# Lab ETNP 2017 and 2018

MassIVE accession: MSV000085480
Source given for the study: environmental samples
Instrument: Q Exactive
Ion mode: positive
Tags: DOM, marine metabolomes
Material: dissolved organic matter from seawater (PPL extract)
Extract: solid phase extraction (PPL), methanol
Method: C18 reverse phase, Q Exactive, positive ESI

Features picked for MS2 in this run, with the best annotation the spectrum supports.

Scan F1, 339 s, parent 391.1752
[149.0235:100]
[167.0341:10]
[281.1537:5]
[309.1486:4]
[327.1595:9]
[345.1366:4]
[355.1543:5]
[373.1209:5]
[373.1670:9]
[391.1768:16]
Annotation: Ion C21H27O7+, likely [M+H]+ of C21H26O7; structure open. (p = 0.77).
Peaks: 391.1768 C21H27O7+ (precursor); 355.1543 C21H23O5+ (loss of 2 H2O); 327.1595 C20H23O4+ (loss of CH2O2 + H2O); 309.1486 C20H21O3+ (loss of CH6O4); 281.1537 C19H21O2+; 167.0341 C8H7O4+; 149.0235 C8H5O3+
Ranked candidates for C21H26O7 [M+H]+: Salvinorin B, COC(=O)C1CC(O)C(=O)C2C1(C)CCC1C(=O)OC(c3ccoc3)CC12C, p=24%; C=C1CC23CC1(O)CCC2C12C=COC(O1)C(C)(C(=O)OC)C2C3C(=O)OC, p=10%; CCOC(=O)C1CC(O)CC2C1C1CC3(OC(c4ccoc4)CC23C)C(=O)O1, p=6%; not listed, p=60%

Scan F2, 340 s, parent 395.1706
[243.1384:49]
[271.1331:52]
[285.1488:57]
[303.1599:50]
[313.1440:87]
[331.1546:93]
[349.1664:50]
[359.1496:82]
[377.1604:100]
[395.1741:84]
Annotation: Not annotated.

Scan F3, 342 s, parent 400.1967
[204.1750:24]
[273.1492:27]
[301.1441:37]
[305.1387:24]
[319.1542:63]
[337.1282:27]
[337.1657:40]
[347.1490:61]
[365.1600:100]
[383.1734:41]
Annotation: Ion formula C19H30NO8+; adduct and structure open. (p = 1.00).
Peaks: 365.1600 C19H25O7+ (loss of H2O + NH3); 347.1490 C19H23O6+ (loss of 2 H2O + NH3); 337.1657 C18H25O6+ (loss of CH5NO2); 337.1282 C17H21O7+ (loss of C2H9NO); 319.1542 C18H23O5+ (loss of CH7NO3); 305.1387 C17H21O5+ (loss of C2H9NO3); 301.1441 C18H21O4+ (loss of CH9NO4); 273.1492 C17H21O3+; 204.1750 C14H22N+

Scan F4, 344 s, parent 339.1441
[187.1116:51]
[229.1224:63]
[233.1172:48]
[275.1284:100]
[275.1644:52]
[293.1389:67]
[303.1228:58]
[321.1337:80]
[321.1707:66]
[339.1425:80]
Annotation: Ion C17H23O7+, likely [M+H]+ of C17H22O7; structure open. (p = 0.92).
Peaks: 339.1425 C17H23O7+ (precursor); 321.1337 C17H21O6+ (loss of H2O); 303.1228 C17H19O5+ (loss of 2 H2O); 293.1389 C16H21O5+ (loss of CH2O2); 275.1284 C16H19O4+ (loss of CH2O2 + H2O); 233.1172 C14H17O3+; 229.1224 C15H17O2+; 187.1116 C13H15O+

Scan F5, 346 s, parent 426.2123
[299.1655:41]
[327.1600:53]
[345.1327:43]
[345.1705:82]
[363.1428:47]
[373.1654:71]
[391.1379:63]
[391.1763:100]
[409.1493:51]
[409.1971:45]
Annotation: Ion C21H32NO8+, likely [M+NH4]+ of C21H28O8; structure open. (p = 0.90).
Peaks: 391.1763 C21H27O7+ (loss of H2O + NH3); 373.1654 C21H25O6+ (loss of 2 H2O + NH3); 345.1705 C20H25O5+ (loss of CH7NO3); 345.1327 C19H21O6+ (loss of C2H11NO2); 327.1600 C20H23O4+ (loss of CH9NO4)
